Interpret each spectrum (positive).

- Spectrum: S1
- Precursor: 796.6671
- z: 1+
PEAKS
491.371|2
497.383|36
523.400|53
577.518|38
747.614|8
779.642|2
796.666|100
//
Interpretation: C47H90NO8+; most likely C47H86O8 as [M+NH4]+. No structure assigned. Likely class: Glycerolipids. Confidence 0.97. It comes off at 8.7 min.
Annotated peaks: m/z 497.383 C29H53O6+; m/z 523.400 C31H55O6+; m/z 577.518 C37H69O4+; m/z 747.614 C46H83O7+ loss of CH7NO; m/z 779.642 C47H87O8+ loss of NH3; m/z 796.666 precursor
Candidates for C47H86O8 [M+NH4]+, with the chance of each: CCCCCCCCC=CCCCCCCCC(=O)OCC(COC(=O)CCCCCCCCCCCCCCC)OC(=O)CCCCCCCC(=O)OC (in silico) 10%; CCCCCCCCC=CCCCCCCCC(=O)OC(COC(=O)CCCCCCCCCCCCCCC)COC(=O)CCCCCCCC(=O)OC (in silico) 8%; something else 82%

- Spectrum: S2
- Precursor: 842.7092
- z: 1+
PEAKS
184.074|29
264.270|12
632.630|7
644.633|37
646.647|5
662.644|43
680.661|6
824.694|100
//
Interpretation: C49H96NO9+; most likely C49H95NO9 as [M+H]+. No structure assigned. Likely class: Sphingolipids. Confidence 0.99. It comes off at 8.6 min.
Annotated peaks: m/z 184.074 C9H12O4+•; m/z 264.270 C18H34N+; m/z 632.630 C42H82NO2+; m/z 644.633 C43H82NO2+; m/z 646.647 C43H84NO2+; m/z 662.644 C43H84NO3+; m/z 680.661 C43H86NO4+; m/z 824.694 C49H94NO8+ loss of H2O

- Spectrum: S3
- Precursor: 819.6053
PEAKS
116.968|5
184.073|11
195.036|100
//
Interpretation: Unknown. It comes off at 8.9 min.

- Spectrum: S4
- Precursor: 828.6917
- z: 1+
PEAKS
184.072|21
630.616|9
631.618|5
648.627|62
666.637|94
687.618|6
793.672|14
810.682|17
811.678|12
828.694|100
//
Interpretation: C48H94NO9+; most likely C48H93NO9 as [M+H]+. No structure assigned. Likely class: Sphingolipids. Confidence 0.98. It comes off at 8.1 min.
Annotated peaks: m/z 184.072 C9H12O4+•; m/z 630.616 C42H80NO2+; m/z 631.618 C46H79+; m/z 648.627 C42H82NO3+; m/z 666.637 C42H84NO4+; m/z 687.618 C41H83O7+; m/z 810.682 C48H92NO8+ loss of H2O; m/z 828.694 precursor

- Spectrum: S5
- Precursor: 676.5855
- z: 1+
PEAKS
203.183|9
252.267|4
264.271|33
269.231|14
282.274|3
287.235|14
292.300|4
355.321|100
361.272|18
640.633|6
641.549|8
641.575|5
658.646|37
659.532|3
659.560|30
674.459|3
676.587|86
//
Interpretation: Head-group and chain ions give diacylglycerol: DG 19:0_20:4, C42H74O5, [M+NH4]+. Double-bond positions are not determined. It comes off at 8.4 min.
Annotated peaks: m/z 287.235 C20H31O+; m/z 355.321 C22H43O3+; m/z 361.272 C23H37O3+; m/z 641.549 C42H73O4+ loss of H2O + NH3; m/z 659.560 C42H75O5+ loss of NH3; m/z 676.587 precursor

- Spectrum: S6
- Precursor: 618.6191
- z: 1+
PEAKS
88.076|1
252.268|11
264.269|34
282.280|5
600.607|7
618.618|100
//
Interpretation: The ion is C41H80NO2+. Likely class: Sphingolipids. Confidence 1.00. It comes off at 8.2 min.
Annotated peaks: m/z 252.268 C17H34N+; m/z 264.269 C18H34N+; m/z 282.280 C18H36NO+; m/z 600.607 C41H78NO+ loss of H2O; m/z 618.618 precursor

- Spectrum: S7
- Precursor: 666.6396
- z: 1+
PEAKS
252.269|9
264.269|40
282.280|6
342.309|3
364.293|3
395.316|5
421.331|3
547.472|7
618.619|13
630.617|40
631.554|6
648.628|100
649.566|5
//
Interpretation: The ion is C42H84NO4+. Confidence 1.00. It comes off at 8.3 min.
Annotated peaks: m/z 252.269 C17H34N+; m/z 264.269 C18H34N+; m/z 282.280 C18H36NO+; m/z 618.619 C41H80NO2+ loss of CH4O2; m/z 630.617 C42H80NO2+ loss of 2 H2O; m/z 648.628 C42H82NO3+ loss of H2O

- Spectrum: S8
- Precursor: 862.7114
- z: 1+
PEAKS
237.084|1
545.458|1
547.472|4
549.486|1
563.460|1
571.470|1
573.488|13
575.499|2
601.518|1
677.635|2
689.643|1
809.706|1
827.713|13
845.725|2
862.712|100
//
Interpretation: Lipid HexCer 44:1;O2 (C50H97NO8, [M+Na]+); chains and positions are not fixed. Another ion of the same compound would help confirm this. Confidence 0.92. It comes off at 8.9 min.
Annotated peaks: m/z 545.458 C33H62NaO4+; m/z 571.470 C35H64NaO4+; m/z 573.488 C35H66NaO4+; m/z 575.499 C35H68NaO4+; m/z 601.518 C37H70NaO4+; m/z 862.712 precursor

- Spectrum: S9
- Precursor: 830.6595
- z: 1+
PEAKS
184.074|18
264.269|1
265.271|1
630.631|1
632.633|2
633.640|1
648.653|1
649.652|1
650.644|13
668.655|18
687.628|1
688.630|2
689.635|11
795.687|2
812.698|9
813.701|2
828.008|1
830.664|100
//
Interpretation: The ion is C47H93NO8P+. Likely class: Glycerophospholipids. Confidence 0.94. It comes off at 8.6 min.
Annotated peaks: m/z 184.074 C5H15NO4P+; m/z 264.269 C18H34N+; m/z 632.633 C42H82NO2+; m/z 649.652 C43H85O3+; m/z 650.644 C42H84NO3+; m/z 668.655 C42H86NO4+; m/z 687.628 C45H83O4+; m/z 830.664 precursor

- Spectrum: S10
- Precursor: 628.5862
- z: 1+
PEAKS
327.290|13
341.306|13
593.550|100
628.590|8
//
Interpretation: C38H78NO5+; most likely C38H74O5 as [M+NH4]+. No structure assigned. Confidence 0.99. It comes off at 8.7 min.
Annotated peaks: m/z 327.290 C20H39O3+; m/z 341.306 C21H41O3+; m/z 593.550 C38H73O4+ loss of H2O + NH3; m/z 628.590 precursor

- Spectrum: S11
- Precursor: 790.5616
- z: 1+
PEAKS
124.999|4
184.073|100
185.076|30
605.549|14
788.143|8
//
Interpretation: C42H81NO10P+; most likely C42H80NO10P as [M+H]+. No structure assigned. Likely class: Glycerophospholipids. Confidence 0.91. It comes off at 8.1 min.
Annotated peaks: m/z 124.999 C2H6O4P+; m/z 184.073 C5H15NO4P+; m/z 605.549 C39H73O4+

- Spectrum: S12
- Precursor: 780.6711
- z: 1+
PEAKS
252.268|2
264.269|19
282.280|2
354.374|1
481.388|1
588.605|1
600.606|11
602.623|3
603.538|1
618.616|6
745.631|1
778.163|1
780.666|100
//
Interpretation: The ion is C47H90NO7+. Confidence 0.98. It comes off at 8.2 min.
Annotated peaks: m/z 252.268 C17H34N+; m/z 264.269 C18H34N+; m/z 282.280 C18H36NO+; m/z 354.374 C23H48NO+; m/z 481.388 C29H53O5+; m/z 588.605 C40H78NO+; m/z 600.606 C41H78NO+; m/z 602.623 C41H80NO+; m/z 603.538 C39H71O4+; m/z 618.616 C41H80NO2+; m/z 745.631 C47H85O6+ loss of H2O + NH3; m/z 780.666 precursor

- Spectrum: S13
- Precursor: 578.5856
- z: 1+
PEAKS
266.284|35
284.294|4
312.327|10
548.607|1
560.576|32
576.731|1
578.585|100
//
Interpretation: The ion is C38H76NO2+. Confidence 1.00. It comes off at 8.2 min.
Annotated peaks: m/z 266.284 C18H36N+; m/z 284.294 C18H38NO+; m/z 312.327 C20H42NO+; m/z 560.576 C38H74NO+ loss of H2O; m/z 578.585 precursor

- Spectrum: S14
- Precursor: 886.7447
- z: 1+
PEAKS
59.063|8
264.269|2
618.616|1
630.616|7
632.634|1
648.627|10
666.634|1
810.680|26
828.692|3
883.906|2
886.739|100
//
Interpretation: The ion is C50H100N3O9+. Another ion of the same compound would help confirm this. Confidence 0.91. It comes off at 8.3 min.
Annotated peaks: m/z 264.269 C18H34N+; m/z 618.616 C41H80NO2+; m/z 648.627 C42H82NO3+; m/z 810.680 C48H92NO8+ loss of C2H8N2O; m/z 828.692 C48H94NO9+ loss of C2H6N2; m/z 886.739 precursor

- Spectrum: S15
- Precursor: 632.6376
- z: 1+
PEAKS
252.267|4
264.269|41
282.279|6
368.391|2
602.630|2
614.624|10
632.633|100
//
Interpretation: C42H82NO2+; most likely C42H83NO3 as [M+H-H2O]+. No structure assigned. Likely class: Sphingolipids. Confidence 0.99. It comes off at 9.0 min.
Annotated peaks: m/z 252.267 C17H34N+; m/z 264.269 C18H34N+; m/z 282.279 C18H36NO+; m/z 368.391 C24H50NO+; m/z 614.624 C42H80NO+ loss of H2O; m/z 632.633 precursor

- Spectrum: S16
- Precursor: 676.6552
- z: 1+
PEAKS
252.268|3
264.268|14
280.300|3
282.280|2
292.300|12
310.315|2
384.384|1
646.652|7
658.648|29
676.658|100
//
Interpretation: The ion is C44H86NO3+. Likely class: Sphingolipids. Confidence 0.98. It comes off at 8.7 min.
Annotated peaks: m/z 252.268 C17H34N+; m/z 264.268 C18H34N+; m/z 280.300 C19H38N+; m/z 282.280 C18H36NO+; m/z 292.300 C20H38N+; m/z 646.652 C43H84NO2+ loss of CH2O; m/z 658.648 C44H84NO2+ loss of H2O; m/z 676.658 precursor

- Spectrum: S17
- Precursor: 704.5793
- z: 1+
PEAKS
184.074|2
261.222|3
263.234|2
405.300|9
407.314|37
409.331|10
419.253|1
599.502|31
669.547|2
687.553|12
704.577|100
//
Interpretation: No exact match. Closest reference: DG 36:4 ([M+NH4]+ 634.5405), shifted by +70.0419 (+C4H6O). 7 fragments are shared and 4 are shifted. Formula C43H74O6, [M+NH4]+. The scaffold is a hypothesis. It comes off at 8.4 min.
Annotated peaks: m/z 261.222 C18H29O+; m/z 405.300 C25H41O4+; m/z 407.314 C25H43O4+; m/z 409.331 C25H45O4+; m/z 599.502 C39H67O4+; m/z 669.547 C43H73O5+ loss of H2O + NH3; m/z 687.553 C43H75O6+ loss of NH3; m/z 704.577 precursor

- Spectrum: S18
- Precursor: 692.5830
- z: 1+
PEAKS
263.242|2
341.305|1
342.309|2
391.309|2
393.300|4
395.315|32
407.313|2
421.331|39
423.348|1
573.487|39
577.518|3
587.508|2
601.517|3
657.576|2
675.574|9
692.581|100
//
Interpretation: Tentative composition C42H78NO6+. It comes off at 8.4 min.
Annotated peaks: m/z 393.300 C24H41O4+; m/z 395.315 C24H43O4+; m/z 407.313 C25H43O4+; m/z 421.331 C26H45O4+; m/z 573.487 C37H65O4+; m/z 577.518 C37H69O4+; m/z 601.517 C39H69O4+ loss of C3H9NO2; m/z 692.581 precursor

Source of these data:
Organism: Mus musculus
Run details: treatment: high-fat diet (54% kcal lard); material: sciatic nerve; genotype: wild type; strain: BTBR; method: QTOF positive mode; time: 36 weeks of age
Study: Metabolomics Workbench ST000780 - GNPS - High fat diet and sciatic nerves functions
